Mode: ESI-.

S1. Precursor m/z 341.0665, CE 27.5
133.030 [9] <C8H5O2->
135.045 [98] <C8H7O2->
136.048 [4]
153.019 [10] <C7H5O4->
161.024 [30] <C9H5O3->
179.035 [100] <C9H7O4->
180.038 [5]
ID: Ion formula C18H13O7-; adduct and structure open. Likely class: Cinnamic acids and derivatives.

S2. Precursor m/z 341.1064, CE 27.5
74.991 [13] <C2H3OS->
118.981 [100] <C3H3O3S->
341.107 [4] <C16H21O6S- precursor>
ID: Formula C16H22O6S ([M-H]-), rings plus double bonds: 6. No structure assigned.

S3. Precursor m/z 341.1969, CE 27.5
69.035 [8] <C4H5O->
81.035 [6] <C5H5O->
83.050 [11] <C5H7O->
93.035 [5] <C6H5O->
95.050 [9] <C6H7O->
97.066 [6] <C6H9O->
109.066 [12] <C7H9O->
111.045 [7] <C6H7O2->
125.097 [9] <C8H13O->
153.092 [6] <C9H13O2->
171.103 [27] <C9H15O3->
185.118 [9] <C10H17O3->
201.113 [15] <C10H17O4->
209.118 [22] <C12H17O3->
223.134 [7] <C13H19O3->
265.144 [6] <C15H21O4->
323.187 [12] <C18H27O5->
341.197 [100] <C18H29O6- precursor>
ID: Ion C18H29O6-, likely [M-H]- of C18H30O6; structure open.

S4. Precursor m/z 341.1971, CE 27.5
57.034 [19] <C3H5O->
79.055 [19] <C6H7->
84.022 [63]
95.050 [24] <C6H7O->
97.029 [19] <C5H5O2->
97.066 [21] <C6H9O->
99.045 [26] <C5H7O2->
125.097 [29] <C8H13O->
137.097 [24] <C9H13O->
171.103 [100] <C9H15O3->
173.119 [34] <C9H17O3->
183.139 [69] <C11H19O2->
193.124 [19] <C12H17O2->
211.134 [86] <C12H19O3->
225.150 [19] <C13H21O3->
237.150 [43] <C14H21O3->
323.187 [25] <C18H27O5->
341.196 [47] <C18H29O6- precursor>
ID: Ion C18H29O6-, likely [M-H]- of C18H30O6; structure open.

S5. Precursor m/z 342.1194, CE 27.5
59.014 [86] <C2H3O2->
61.988 [4]
71.014 [36] <C3H3O2->
85.029 [9] <C4H5O2->
89.024 [29] <C3H5O3->
101.024 [26] <C4H5O3->
113.025 [10] <C5H5O3->
119.035 [12] <C4H7O4->
134.061 [4] <C8H8NO->
135.045 [4] <C8H7O2->
138.020 [10] <C6H4NO3->
162.056 [71] <C9H8NO2->
181.051 [12] <C9H9O4->
342.119 [100] <C15H20NO8- precursor>
ID: Ion formula C15H20NO8-; adduct and structure open.

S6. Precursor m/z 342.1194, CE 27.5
59.014 [100] <C2H3O2->
61.988 [39]
71.014 [12] <C3H3O2->
89.024 [6] <C3H5O3->
101.024 [6] <C4H5O3->
103.921 [9]
121.030 [22] <C7H5O2->
125.873 [9]
127.871 [24]
135.045 [7] <C8H7O2->
137.061 [10] <C8H9O2->
142.876 [7]
144.873 [10]
150.907 [7]
180.067 [11] <C9H10NO3->
267.944 [12]
303.921 [10]
305.918 [15]
ID: Ion formula C15H20NO8-; adduct and structure open.

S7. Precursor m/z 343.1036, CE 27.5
59.014 [46] <C2H3O2->
89.025 [4] <C3H5O3->
119.050 [100] <C8H7O->
120.054 [5]
121.030 [56] <C7H5O2->
134.047 [8]
181.051 [20] <C9H9O4->
201.025 [38] <C4H9O9->
343.103 [12] <C15H19O9- precursor>
ID: C15H19O9- fits the precursor and fragments; [M-H]- of C15H20O9. Structure not assigned.

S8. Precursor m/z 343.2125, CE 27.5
57.034 [2] <C3H5O->
59.014 [2] <C2H3O2->
71.014 [2] <C3H3O2->
73.029 [5] <C3H5O2->
97.066 [3] <C6H9O->
109.066 [2] <C7H9O->
111.082 [5] <C7H11O->
113.097 [11] <C7H13O->
123.082 [4] <C8H11O->
125.097 [7] <C8H13O->
141.092 [3] <C8H13O2->
153.092 [16] <C9H13O2->
171.103 [10] <C9H15O3->
201.114 [3] <C10H17O4->
217.108 [9] <C10H17O5->
229.108 [9] <C11H17O5->
325.202 [4] <C18H29O5->
343.212 [100] <C18H31O6- precursor>
ID: Ion formula C18H31O6-; adduct and structure open.

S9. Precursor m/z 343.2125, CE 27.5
57.034 [3] <C3H5O->
59.014 [2] <C2H3O2->
83.050 [2] <C5H7O->
84.022 [2]
85.030 [3] <C4H5O2->
87.045 [3] <C4H7O2->
95.050 [5] <C6H7O->
97.066 [3] <C6H9O->
171.103 [16] <C9H15O3->
183.139 [2] <C11H19O2->
209.118 [6] <C12H17O3->
211.134 [11] <C12H19O3->
229.144 [13] <C12H21O4->
237.149 [12] <C14H21O3->
289.181 [2] <C18H25O3->
307.155 [2]
325.202 [8] <C18H29O5->
343.212 [100] <C18H31O6- precursor>
ID: Ion formula C18H31O6-; adduct and structure open. Likely class: Fatty Acyls.

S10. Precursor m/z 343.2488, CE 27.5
59.014 [2] <C2H3O2->
83.050 [1] <C5H7O->
97.066 [1] <C6H9O->
99.082 [7] <C6H11O->
121.102 [3] <C9H13->
125.097 [2] <C8H13O->
137.097 [2] <C9H13O->
139.113 [1] <C9H15O->
165.129 [1] <C11H17O->
171.103 [19] <C9H15O3->
172.107 [1]
193.123 [12]
211.134 [3] <C12H19O3->
225.149 [16] <C13H21O3->
243.160 [6] <C13H23O4->
289.181 [6]
293.213 [2] <C18H29O3->
343.249 [100] <C19H35O5- precursor>
ID: Ion C19H35O5-, likely [M-H]- of C19H36O5; structure open. Likely class: Fatty Acyls.
Possible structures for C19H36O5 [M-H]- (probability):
9,13-dihydroxy-12-methoxyoctadec-10-enoic acid, CCCCCC(O)C(C=CC(O)CCCCCCCC(=O)O)OC (30%)
9,13-dihydroxy-10-methoxyoctadec-11-enoic acid, CCCCCC(O)C=CC(OC)C(O)CCCCCCCC(=O)O (5%)
12,13-dihydroxy-11-methoxy-9-octadecenoic acid, CCCCCC(O)C(O)C(C=CCCCCCCCC(=O)O)OC (4%)
other (61%)

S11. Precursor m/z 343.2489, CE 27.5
99.082 [4] <C6H11O->
121.102 [7] <C9H13->
125.097 [4] <C8H13O->
137.097 [2] <C9H13O->
171.103 [46] <C9H15O3->
193.123 [7]
201.113 [2] <C10H17O4->
225.149 [7] <C13H21O3->
243.161 [2] <C13H23O4->
293.213 [3] <C18H29O3->
343.249 [100] <C19H35O5- precursor>
ID: Ion C19H35O5-, likely [M-H]- of C19H36O5; structure open. Likely class: Fatty Acyls.
Possible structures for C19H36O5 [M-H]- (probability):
9,13-dihydroxy-10-methoxyoctadec-11-enoic acid, CCCCCC(O)C=CC(OC)C(O)CCCCCCCC(=O)O (30%)
9,12-dihydroxy-13-methoxyoctadec-10-enoic acid, CCCCCC(OC)C(O)C=CC(O)CCCCCCCC(=O)O (6%)
9,13-dihydroxy-12-methoxyoctadec-10-enoic acid, CCCCCC(O)C(C=CC(O)CCCCCCCC(=O)O)OC (5%)
other (59%)

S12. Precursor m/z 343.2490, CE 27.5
59.014 [3] <C2H3O2->
121.102 [8] <C9H13->
137.097 [3] <C9H13O->
139.113 [7] <C9H15O->
171.103 [64] <C9H15O3->
172.106 [4]
343.249 [100] <C19H35O5- precursor>
ID: Ion C19H35O5-, likely [M-H]- of C19H36O5; structure open. Likely class: Fatty Acyls.
Possible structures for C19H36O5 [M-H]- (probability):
9,13-dihydroxy-10-methoxyoctadec-11-enoic acid, CCCCCC(O)C=CC(OC)C(O)CCCCCCCC(=O)O (30%)
9,12-dihydroxy-13-methoxyoctadec-10-enoic acid, CCCCCC(OC)C(O)C=CC(O)CCCCCCCC(=O)O (6%)
9,13-dihydroxy-12-methoxyoctadec-10-enoic acid, CCCCCC(O)C(C=CC(O)CCCCCCCC(=O)O)OC (5%)
other (59%)

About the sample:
Species named by the depositors: Sagittaria trifolia
Instrument: Q Exactive
Data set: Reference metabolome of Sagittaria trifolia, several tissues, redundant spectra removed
